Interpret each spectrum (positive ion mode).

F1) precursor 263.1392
(87.0444 | 3) [C4H7O2+]
(116.0707 | 3) [C5H10NO2+]
(120.0811 | 4) [C8H10N+]
(145.1012 | 2) [C11H13+]
(147.0803 | 2) [C10H11O+]
(175.0750 | 2) [C11H11O2+ (C3H8N2O lost)]
(189.1024 | 2) [C11H13N2O+ (C3H6O2 lost)]
(203.0819 | 2) [C11H11N2O2+ (C3H8O lost)]
(203.1182 | 2) [C12H15N2O+ (C2H4O2 lost)]
(217.0842 | 2)
(217.1347 | 6) [C13H17N2O+ (CH2O2 lost)]
(219.1487 | 2)
(219.2236 | 3)
(231.1130 | 4) [C13H15N2O2+ (CH4O lost)]
(235.1067 | 3)
(245.0918 | 2)
(245.1287 | 27) [C14H17N2O2+ (H2O lost)]
(263.1389 | 100) [C14H19N2O3+ precursor]
Composition C14H19N2O3+; not identified further. tR 125 s.

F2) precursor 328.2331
(59.0498 | 4) [C3H7O+]
(74.0970 | 22)
(88.0399 | 6)
(89.0602 | 100) [C4H9O2+]
(107.0712 | 4) [C4H11O3+]
(133.0861 | 55) [C6H13O3+]
(177.1122 | 11) [C8H17O4+]
(283.1755 | 22) [C12H27O7+ (C2H7N lost)]
(292.0824 | 4)
Composition C14H34NO7+; not identified further. tR 125 s.

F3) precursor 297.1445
(105.0701 | 23) [C8H9+]
(107.0857 | 25) [C8H11+]
(109.0651 | 22) [C7H9O+]
(110.0599 | 22) [C6H8NO+]
(119.0859 | 21) [C9H11+]
(124.0758 | 21) [C7H10NO+]
(133.0650 | 25) [C9H9O+]
(135.0803 | 22) [C9H11O+]
(159.0803 | 22) [C11H11O+]
(161.0965 | 26) [C11H13O+]
(163.0756 | 36) [C10H11O2+]
(187.0752 | 23) [C12H11O2+]
(189.0911 | 35) [C12H13O2+]
(233.0801 | 25)
(234.1122 | 27) [C13H16NO3+ (CH5NO2 lost)]
(279.1339 | 39) [C14H19N2O4+ (H2O lost)]
(280.1190 | 33) [C14H18NO5+ (NH3 lost)]
(297.1436 | 100) [C14H21N2O5+ precursor]
Ion formula probably C14H21N2O5+. tR 130 s.

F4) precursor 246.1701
(106.0865 | 5) [C4H12NO2+]
(127.0755 | 100) [C7H11O2+]
(185.1173 | 50) [C10H17O3+ (C2H7NO lost)]
Composition C12H24NO4+; not identified further. tR 130 s.

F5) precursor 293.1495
(74.0605 | 5) [C3H8NO+]
(130.0863 | 5) [C6H12NO2+]
(136.0757 | 5) [C8H10NO+]
(147.0920 | 6) [C9H11N2+]
(175.0869 | 4) [C10H11N2O+]
(188.0945 | 9) [C11H12N2O+•]
(215.1196 | 7)
(229.1003 | 7)
(231.1123 | 4)
(233.0910 | 4)
(233.1286 | 9) [C13H17N2O2+ (C2H4O2 lost)]
(247.1015 | 5)
(247.1427 | 4)
(249.1602 | 4) [C14H21N2O2+ (CO2 lost)]
(261.1233 | 54) [C14H17N2O3+ (CH4O lost)]
(275.1019 | 6)
(275.1385 | 25)
(293.1502 | 100) [C15H21N2O4+ precursor]
Composition C15H21N2O4+; not identified further. tR 132 s.

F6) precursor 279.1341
(119.0857 | 7) [C9H11+]
(145.1014 | 5) [C11H13+]
(159.0807 | 7) [C11H11O+]
(163.0870 | 36) [C9H11N2O+]
(173.0963 | 7) [C12H13O+]
(187.0755 | 7) [C12H11O2+ (C2H8N2O2 lost)]
(188.1079 | 5) [C12H14NO+ (C2H5NO3 lost)]
(201.1024 | 9) [C12H13N2O+ (C2H6O3 lost)]
(219.1147 | 6)
(229.0971 | 11) [C13H13N2O2+ (CH6O2 lost)]
(233.0833 | 6)
(233.1285 | 9) [C13H17N2O2+ (CH2O2 lost)]
(235.1448 | 7) [C13H19N2O2+ (CO2 lost)]
(243.1130 | 6) [C14H15N2O2+ (2 H2O lost)]
(247.1084 | 15) [C13H15N2O3+ (CH4O lost)]
(261.1234 | 33) [C14H17N2O3+ (H2O lost)]
(261.1596 | 8)
(279.1345 | 100) [C14H19N2O4+ precursor]
Ion formula probably C14H19N2O4+. tR 133 s.

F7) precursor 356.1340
(57.0704 | 6) [C4H9+]
(70.0657 | 6) [C4H8N+]
(74.0970 | 100) [C4H12N+]
(88.0398 | 5) [C3H6NO2+]
(89.0598 | 6) [C4H9O2+]
(95.0493 | 7) [C6H7O+]
(109.0650 | 8) [C7H9O+]
(110.0603 | 6) [C6H8NO+]
(111.0437 | 5) [C6H7O2+]
(175.0765 | 5) [C11H11O2+]
(194.1033 | 11) [C7H16NO5+]
(260.0920 | 5) [C14H14NO4+ (C2H8O4 lost)]
(292.0818 | 7) [C14H14NO6+ (C2H8O2 lost)]
(292.1180 | 6) [C15H18NO5+ (CH2O2 + H2O lost)]
(320.1132 | 12) [C16H18NO6+ (2 H2O lost)]
(338.1224 | 9)
(338.1614 | 6)
(356.1332 | 5) [C16H22NO8+ precursor]
Ion C16H22NO8+, likely [M+H]+ of C16H21NO8; structure open. tR 134 s.

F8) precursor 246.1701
(106.0866 | 4) [C4H12NO2+]
(127.0755 | 100) [C7H11O2+]
(185.1173 | 52) [C10H17O3+ (C2H7NO lost)]
Composition C12H24NO4+; not identified further. tR 136 s.

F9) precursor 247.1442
(127.0754 | 4) [C7H11O2+]
(128.0788 | 4)
(186.1175 | 4)
(201.0915 | 3) [C13H13O2+ (CH6N2 lost)]
(201.1391 | 30) [C13H17N2+ (CH2O2 lost)]
(203.1539 | 4) [C13H19N2+ (CO2 lost)]
(219.1495 | 3) [C13H19N2O+ (CO lost)]
(229.1337 | 66) [C14H17N2O+ (H2O lost)]
(247.1443 | 100) [C14H19N2O2+ precursor]
Composition C14H19N2O2+; not identified further. tR 137 s.

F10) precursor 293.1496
(105.0701 | 4) [C8H9+]
(110.0605 | 4) [C6H8NO+]
(131.0853 | 4) [C10H11+]
(133.0650 | 4) [C9H9O+]
(142.0867 | 4) [C7H12NO2+]
(147.0805 | 4) [C10H11O+]
(152.0708 | 5) [C8H10NO2+]
(159.0805 | 6) [C11H11O+]
(161.0965 | 4) [C11H13O+]
(187.0752 | 4) [C12H11O2+]
(233.1277 | 5)
(243.1129 | 7) [C14H15N2O2+ (CH6O2 lost)]
(247.1011 | 4)
(247.1438 | 6)
(261.1234 | 12) [C14H17N2O3+ (CH4O lost)]
(275.1008 | 8)
(275.1389 | 37) [C15H19N2O3+ (H2O lost)]
(293.1505 | 100) [C15H21N2O4+ precursor]
Composition C15H21N2O4+; not identified further. tR 137 s.
Possible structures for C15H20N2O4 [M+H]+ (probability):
Epiderstatin, CC1CC(C)C(O)=NC1=CC(=O)CC1CC(=O)N=C(O)C1, p=0.42
none of these, p=0.58

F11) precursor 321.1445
(178.1099 | 2)
(195.0411 | 3) [C8H7N2O4+]
(218.9885 | 3)
(229.0956 | 6) [C10H15NO5+•]
(233.0898 | 3)
(243.1143 | 4) [C14H15N2O2+ (C2H6O3 lost)]
(245.1285 | 8) [C14H17N2O2+ (C2H4O3 lost)]
(247.1043 | 3)
(259.1428 | 3)
(261.1238 | 4) [C14H17N2O3+ (C2H4O2 lost)]
(271.1072 | 18)
(275.0976 | 3)
(275.1374 | 5)
(277.1541 | 9)
(289.1182 | 12) [C15H17N2O4+ (CH4O lost)]
(303.0942 | 4)
(303.1356 | 37) [C16H19N2O4+ (H2O lost)]
(321.1440 | 100) [C16H21N2O5+ precursor]
Composition C16H21N2O5+; not identified further. tR 138 s.

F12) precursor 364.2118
(70.0657 | 2) [C4H8N+]
(74.0971 | 4) [C4H12N+]
(83.0499 | 1) [C5H7O+]
(91.0499 | 1)
(107.0858 | 2) [C8H11+]
(124.1123 | 10) [C8H14N+]
(136.0754 | 1) [C8H10NO+]
(163.0753 | 1) [C10H11O2+]
(202.1609 | 1)
(221.8856 | 1)
(268.1701 | 1) [C18H22NO+ (C2H8O4 lost)]
(286.1802 | 1) [C18H24NO2+ (C2H6O3 lost)]
(314.1761 | 4) [C19H24NO3+ (CH6O2 lost)]
(332.1861 | 15) [C19H26NO4+ (CH4O lost)]
(346.1325 | 1)
(346.2025 | 2) [C20H28NO4+ (H2O lost)]
(347.1240 | 1)
(364.2131 | 100) [C20H30NO5+ precursor]
Ion C20H30NO5+, likely [M+H]+ of C20H29NO5; structure open. tR 139 s.

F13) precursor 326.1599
(74.0971 | 21)
(80.0500 | 33) [C5H6N+]
(88.0399 | 83) [C3H6NO2+]
(95.0860 | 33) [C7H11+]
(102.0554 | 20) [C4H8NO2+]
(119.0859 | 16) [C9H11+]
(126.0550 | 24) [C6H8NO2+]
(145.1010 | 12) [C11H13+]
(152.0706 | 20) [C8H10NO2+]
(161.0961 | 28) [C11H13O+]
(191.1069 | 24) [C12H15O2+]
(193.1227 | 12) [C12H17O2+]
(202.1225 | 25) [C13H16NO+]
(220.1335 | 33) [C13H18NO2+]
(248.1285 | 20) [C14H18NO3+ (C2H6O3 lost)]
(266.1387 | 100) [C14H20NO4+ (C2H4O2 lost)]
(280.1549 | 21) [C15H22NO4+ (CH2O2 lost)]
(326.1606 | 72) [C16H24NO6+ precursor]
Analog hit: 3-Pyrrolidineacetic acid, 2-carboxy-4-[(1Z,3E,5R)-5-carboxy-1-methyl-1,3-hexadien-1-yl]-, (2S,3S,4S)- | CC(=CC=CC(C)C(=O)O)C1CNC(C(=O)O)C1CC(=O)O | [M+H]+ | delta +14.0157 | +CH2. Ion C16H24NO6+, neutral C16H23NO6. Suggests one more CH2 (methylated form or homolog). The scaffold is a hypothesis. tR 142 s.

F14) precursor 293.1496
(131.0857 | 5) [C10H11+]
(159.0801 | 7) [C11H11O+]
(163.0872 | 16) [C9H11N2O+]
(173.0961 | 6) [C12H13O+]
(177.0907 | 5) [C11H13O2+]
(187.0754 | 7) [C12H11O2+]
(201.0916 | 7) [C13H13O2+ (C2H8N2O2 lost)]
(211.1556 | 7)
(217.0974 | 5) [C12H13N2O2+ (C3H8O2 lost)]
(229.0860 | 5) [C14H13O3+ (CH8N2O lost)]
(231.1144 | 12) [C13H15N2O2+ (C2H6O2 lost)]
(243.1129 | 6) [C14H15N2O2+ (CH6O2 lost)]
(247.1001 | 8)
(261.1228 | 16)
(265.1546 | 5) [C14H21N2O3+ (CO lost)]
(275.1017 | 15)
(275.1388 | 33) [C15H19N2O3+ (H2O lost)]
(293.1504 | 100) [C15H21N2O4+ precursor]
Composition C15H21N2O4+; not identified further. tR 143 s.
Possible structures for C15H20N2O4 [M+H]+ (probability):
Epiderstatin, CC1CC(C)C(O)=NC1=CC(=O)CC1CC(=O)N=C(O)C1, p=0.19
COC(O)C1(C)C(C#N)=C(N)OC2=C1C(=O)CC(C)(C)C2, p=0.05
none of these, p=0.76

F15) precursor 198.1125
(110.0968 | 5) [C7H12N+ (C3H4O3 lost)]
(124.0758 | 8) [C7H10NO+ (C3H6O2 lost)]
(138.0914 | 36) [C8H12NO+ (C2H4O2 lost)]
(166.0863 | 100) [C9H12NO2+ (CH4O lost)]
(198.1124 | 17) [C10H16NO3+ precursor]
Composition C10H16NO3+; not identified further. tR 144 s.

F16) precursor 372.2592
(74.0970 | 27)
(89.0602 | 100) [C4H9O2+]
(133.0860 | 60) [C6H13O3+]
(177.1122 | 11) [C8H17O4+]
(219.8745 | 4)
(327.2015 | 13) [C14H31O8+ (C2H7N lost)]
Composition C16H38NO8+; not identified further. Class: Organooxygen compounds. tR 148 s.

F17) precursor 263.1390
(105.0702 | 12) [C8H9+]
(116.0707 | 20) [C5H10NO2+]
(120.0811 | 20) [C8H10N+]
(143.0856 | 10) [C11H11+]
(145.1012 | 12) [C11H13+]
(147.0804 | 11) [C10H11O+]
(157.1012 | 10) [C12H13+]
(161.0962 | 14) [C11H13O+]
(175.0754 | 14) [C11H11O2+ (C3H8N2O lost)]
(189.0913 | 11) [C12H13O2+ (C2H6N2O lost)]
(203.1175 | 15) [C12H15N2O+ (C2H4O2 lost)]
(217.0872 | 16) [C13H13O3+ (CH6N2 lost)]
(217.1238 | 11)
(231.1132 | 37) [C13H15N2O2+ (CH4O lost)]
(245.0536 | 18)
(245.0915 | 11)
(245.1277 | 19)
(263.1392 | 100) [C14H19N2O3+ precursor]
Ion formula probably C14H19N2O3+. tR 149 s.

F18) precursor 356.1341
(57.0705 | 11) [C4H9+]
(69.0341 | 8) [C4H5O+]
(74.0970 | 100) [C4H12N+]
(98.0605 | 7) [C5H8NO+]
(109.0656 | 8) [C7H9O+]
(135.0805 | 8) [C9H11O+]
(147.0812 | 7) [C10H11O+]
(163.0754 | 8) [C10H11O2+]
(182.0811 | 8) [C9H12NO3+]
(205.0863 | 7) [C12H13O3+]
(246.1125 | 9) [C14H16NO3+]
(292.0835 | 8)
(292.1184 | 10) [C15H18NO5+ (CH2O2 + H2O lost)]
(296.1129 | 7) [C14H18NO6+ (C2H4O2 lost)]
(310.1294 | 7) [C15H20NO6+ (CH2O2 lost)]
(320.1135 | 7) [C16H18NO6+ (2 H2O lost)]
(338.1231 | 20)
(356.1331 | 9) [C16H22NO8+ precursor]
Ion C16H22NO8+, likely [M+H]+ of C16H21NO8; structure open. tR 150 s.

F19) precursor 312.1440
(74.0243 | 47) [C2H4NO2+]
(80.0500 | 24) [C5H6N+]
(88.0398 | 19) [C3H6NO2+]
(95.0860 | 34) [C7H11+]
(119.0858 | 13) [C9H11+]
(126.0551 | 18) [C6H8NO2+]
(133.1013 | 19) [C10H13+]
(152.0706 | 16) [C8H10NO2+]
(161.0961 | 39) [C11H13O+]
(175.1118 | 17) [C12H15O+]
(191.1067 | 14) [C12H15O2+]
(193.1225 | 28) [C12H17O2+]
(202.1226 | 18) [C13H16NO+]
(203.1068 | 13) [C13H15O2+]
(220.1332 | 30) [C13H18NO2+ (C2H4O4 lost)]
(248.1281 | 28) [C14H18NO3+ (CH2O2 + H2O lost)]
(266.1385 | 100) [C14H20NO4+ (CH2O2 lost)]
(312.1440 | 54) [C15H22NO6+ precursor]
Neutral formula C15H21NO6 ([M+H]+); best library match 3-Pyrrolidineacetic acid, 2-carboxy-4-[(1Z,3E,5R)-5-carboxy-1-methyl-1,3-hexadien-1-yl]-, (2S,3S,4S)-, SMILES CC(=CC=CC(C)C(=O)O)C1CNC(C(=O)O)C1CC(=O)O. Class: Organic acids and derivatives > Carboxylic acids and derivatives. tR 155 s.

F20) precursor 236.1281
(147.0681 | 5)
(176.1071 | 13) [C11H14NO+ (C2H4O2 lost)]
(204.1019 | 100) [C12H14NO2+ (CH4O lost)]
(236.1281 | 22) [C13H18NO3+ precursor]
Ion C13H18NO3+, likely [M+H]+ of C13H17NO3; structure open. tR 158 s.

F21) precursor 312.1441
(74.0243 | 25) [C2H4NO2+]
(74.0970 | 76) [C4H12N+]
(80.0500 | 24) [C5H6N+]
(95.0861 | 25) [C7H11+]
(152.0707 | 47) [C8H10NO2+]
(161.0960 | 30) [C11H13O+]
(175.1119 | 22) [C12H15O+]
(198.0767 | 42) [C9H12NO4+]
(202.1226 | 34) [C13H16NO+]
(203.1069 | 23) [C13H15O2+]
(220.1337 | 40) [C13H18NO2+ (C2H4O4 lost)]
(230.1179 | 24) [C14H16NO2+ (CH6O4 lost)]
(248.1284 | 79) [C14H18NO3+ (CH2O2 + H2O lost)]
(266.1387 | 100) [C14H20NO4+ (CH2O2 lost)]
(276.1231 | 29) [C15H18NO4+ (2 H2O lost)]
(294.0970 | 36)
(294.1339 | 53) [C15H20NO5+ (H2O lost)]
(312.1454 | 78) [C15H22NO6+ precursor]
Ion C15H22NO6+, likely [M+H]+ of C15H21NO6; structure open. tR 160 s.
Possible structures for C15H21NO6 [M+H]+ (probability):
Domoic acid, CC(=CC=CC(C)C(=O)O)C1CNC(C(=O)O)C1CC(=O)O, p=0.35
none of these, p=0.65

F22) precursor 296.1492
(74.0970 | 100) [C4H12N+]
(124.0759 | 17) [C7H10NO+]
(125.0795 | 17)
(176.1432 | 15) [C12H18N+]
(190.0871 | 15) [C11H12NO2+]
(204.1033 | 23) [C12H14NO2+ (C3H8O3 lost)]
(206.1177 | 15) [C12H16NO2+ (C3H6O3 lost)]
(218.0825 | 15) [C12H12NO3+ (C3H10O2 lost)]
(218.1180 | 27) [C13H16NO2+ (C2H6O3 lost)]
(232.0992 | 25)
(246.1130 | 16) [C14H16NO3+ (CH6O2 lost)]
(250.1088 | 27) [C13H16NO4+ (C2H6O lost)]
(264.1227 | 30)
(264.1587 | 16)
(278.1047 | 43)
(278.1373 | 47)
(278.2126 | 20)
(296.1497 | 80) [C15H22NO5+ precursor]
Composition C15H22NO5+; not identified further. tR 161 s.
Possible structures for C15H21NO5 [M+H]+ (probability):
N-[3-acetyl-4-(2,3-dihydroxypropoxy)phenyl]butanamide, CCCC(=O)Nc1ccc(OCC(O)CO)c(C(C)=O)c1, p=0.15
none of these, p=0.85

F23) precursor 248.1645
(60.0815 | 14) [C3H10N+]
(115.0543 | 4) [C9H7+]
(117.0700 | 2) [C9H9+]
(129.0701 | 26) [C10H9+]
(146.0962 | 2) [C10H12N+]
(147.0805 | 13) [C10H11O+]
(149.0712 | 6)
(157.0646 | 3)
(174.1279 | 12) [C12H16N+ (C3H6O2 lost)]
(188.0712 | 2)
(188.1068 | 2) [C12H14NO+ (C3H8O lost)]
(202.0855 | 2)
(203.0820 | 5)
(216.1016 | 2)
(220.0979 | 2)
(230.0439 | 2)
(230.1167 | 2)
(248.1646 | 100) [C15H22NO2+ precursor]
Composition C15H22NO2+; not identified further. tR 169 s.

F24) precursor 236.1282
(161.0835 | 8)
(176.1069 | 12) [C11H14NO+ (C2H4O2 lost)]
(204.1020 | 100) [C12H14NO2+ (CH4O lost)]
(236.1284 | 11) [C13H18NO3+ precursor]
Composition C13H18NO3+; not identified further. tR 170 s.

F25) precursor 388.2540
(57.0707 | 5) [C4H9+]
(74.0970 | 72)
(87.0445 | 6) [C4H7O2+]
(89.0603 | 100) [C4H9O2+]
(133.0860 | 45) [C6H13O3+]
(154.0862 | 17) [C8H12NO2+]
(177.1122 | 13) [C8H17O4+]
(186.1125 | 37) [C9H16NO3+]
(218.7672 | 5)
(218.7915 | 4)
Composition C16H38NO9+; not identified further. Class: Organooxygen compounds. tR 172 s.

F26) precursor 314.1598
(57.0342 | 8)
(59.0498 | 8)
(74.0970 | 29)
(75.0447 | 21) [C3H7O2+]
(81.0704 | 6) [C6H9+]
(84.0449 | 38) [C4H6NO+]
(89.0601 | 7)
(91.0548 | 8) [C7H7+]
(93.0703 | 100) [C7H9+]
(102.0553 | 24) [C4H8NO2+]
(103.0758 | 8)
(111.0810 | 13) [C7H11O+]
(121.1014 | 53) [C9H13+]
(130.0501 | 46) [C5H8NO3+]
(148.0605 | 70) [C5H10NO4+]
(149.0964 | 7) [C10H13O+]
(176.0566 | 6)
(208.0967 | 6)
[M+H]+ of C15H23NO6; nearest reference CC(=CCNC(CCC(=O)O)C(=O)O)CCC=C(C)C(=O)O, or a close isomer. tR 173 s.

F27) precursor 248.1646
(60.0814 | 13) [C3H10N+]
(115.0547 | 5) [C9H7+]
(117.0698 | 3) [C9H9+]
(129.0701 | 26) [C10H9+]
(147.0805 | 14) [C10H11O+]
(157.0647 | 3)
(162.0915 | 3) [C10H12NO+ (C5H10O lost)]
(174.1276 | 10) [C12H16N+ (C3H6O2 lost)]
(174.1469 | 2)
(188.0706 | 2)
(188.1075 | 3) [C12H14NO+ (C3H8O lost)]
(202.1228 | 8) [C13H16NO+ (C2H6O lost)]
(220.0980 | 2)
(230.0445 | 2)
(230.0806 | 2)
(230.1174 | 12)
(233.1413 | 2)
(248.1644 | 100) [C15H22NO2+ precursor]
Composition C15H22NO2+; not identified further. tR 175 s.

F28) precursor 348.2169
(57.0707 | 2) [C4H9+]
(74.0970 | 17) [C4H12N+]
(105.0701 | 2) [C8H9+]
(121.0651 | 2) [C8H9O+]
(124.1122 | 5) [C8H14N+]
(135.0810 | 2) [C9H11O+]
(163.0757 | 2) [C10H11O2+]
(176.1439 | 2) [C12H18N+]
(196.1345 | 6) [C11H18NO2+]
(267.0871 | 2)
(270.1162 | 1)
(270.1848 | 2)
(302.1048 | 2)
(302.1415 | 2)
(316.1923 | 3) [C19H26NO3+ (CH4O lost)]
(330.0996 | 2)
(330.1392 | 4)
(348.2181 | 100) [C20H30NO4+ precursor]
Composition C20H30NO4+; not identified further. tR 179 s.

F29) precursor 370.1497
(57.0706 | 6) [C4H9+]
(74.0971 | 100) [C4H12N+]
(95.0493 | 6) [C6H7O+]
(109.0649 | 5) [C7H9O+]
(124.0754 | 4) [C7H10NO+]
(163.0754 | 4) [C10H11O2+]
(173.0962 | 4) [C12H13O+]
(175.0751 | 5) [C11H11O2+]
(189.0906 | 5) [C12H13O2+]
(217.0862 | 5) [C13H13O3+]
(246.1134 | 4) [C14H16NO3+]
(292.1197 | 5) [C15H18NO5+ (C2H6O3 lost)]
(303.3222 | 5)
(306.1346 | 4) [C16H20NO5+ (CH2O2 + H2O lost)]
(335.1125 | 5) [C17H19O7+ (H2O + NH3 lost)]
(352.0993 | 5)
(352.1407 | 5) [C17H22NO7+ (H2O lost)]
(370.1550 | 9) [C17H24NO8+ precursor]
Ion formula probably C17H24NO8+. tR 181 s.

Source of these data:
Source given for the study: environmental samples
MS platform: Q Exactive HF
Preparation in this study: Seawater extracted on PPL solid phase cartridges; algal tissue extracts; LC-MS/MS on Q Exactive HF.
Water position: Mid_water
Material: seawater dissolved organic matter
Setting: kelp forest site 2
Extract: PPL solid phase extraction
Study: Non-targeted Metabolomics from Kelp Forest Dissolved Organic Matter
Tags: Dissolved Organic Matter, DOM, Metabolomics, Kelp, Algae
